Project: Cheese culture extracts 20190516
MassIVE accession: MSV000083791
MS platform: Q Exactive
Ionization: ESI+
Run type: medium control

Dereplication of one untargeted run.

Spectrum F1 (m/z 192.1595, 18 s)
> [55.0548,0.02]
> [58.0656,0.03]
> [59.0496,0.06] <C3H7O+ (C6H15NO2 lost)>
> [69.0703,0.01]
> [70.0657,0.01]
> [81.0701,0.02] <C6H9+ (C3H13NO3 lost)>
> [86.0604,0.01]
> [96.0809,0.02] <C6H10N+ (C3H12O3 lost)>
> [98.0965,0.26] <C6H12N+ (C3H10O3 lost)>
> [105.0699,0.01]
> [114.0915,0.03] <C6H12NO+ (C3H10O2 lost)>
> [116.1071,0.11] <C6H14NO+ (C3H8O2 lost)>
> [133.0649,0.04]
> [134.1177,0.01]
> [138.1278,0.02] <C9H16N+ (3 H2O lost)>
> [156.1385,0.20] <C9H18NO+ (2 H2O lost)>
> [157.1419,0.01]
> [174.1491,0.77] <C9H20NO2+ (H2O lost)>
> [175.1527,0.03]
> [192.1596,1.00] <precursor>
-> [M+H]+ of Triisopropanolamine (C9H21NO3); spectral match. CC(O)CN(CC(C)O)CC(C)O

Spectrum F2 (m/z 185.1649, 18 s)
> [58.0656,0.16] <C3H8N+ (C7H13NO lost)>
> [59.0497,0.01]
> [81.0701,0.02] <C6H9+ (C4H12N2O lost)>
> [83.0494,0.01]
> [84.0810,0.01]
> [94.0654,0.01]
> [112.0758,0.45] <C6H10NO+ (C4H11N lost)>
> [113.0790,0.01]
> [123.1169,0.36] <C9H15+ (CH6N2O lost)>
> [124.1204,0.02]
> [128.9512,0.01]
> [146.9613,0.01]
> [168.1384,0.13] <C10H18NO+ (NH3 lost)>
> [185.1651,1.00] <precursor>
-> Composition C10H21N2O+; not identified further. (p = 1.00)

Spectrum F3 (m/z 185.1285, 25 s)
> [53.9909,0.02]
> [58.0657,0.65] <C3H8N+ (C6H9NO2 lost)>
> [59.0496,0.12] <C3H7O+ (C6H10N2O lost)>
> [64.0707,0.02]
> [78.0173,0.02]
> [78.1083,0.02]
> [81.0698,0.02]
> [82.0652,0.02]
> [84.0806,0.03]
> [85.9376,0.02]
> [94.0654,0.04] <C6H8N+ (C3H9NO2 lost)>
> [112.0757,1.00] <C6H10NO+ (C3H7NO lost)>
> [113.0788,0.02]
> [123.1169,0.79]
> [128.0703,0.06] <C6H10NO2+ (C3H7N lost)>
> [128.9505,0.03]
> [166.0501,0.02]
> [168.1384,0.27]
> [169.9357,0.03]
> [185.1294,0.08] <precursor>
-> Composition C9H17N2O2+; not identified further. (p = 0.99)
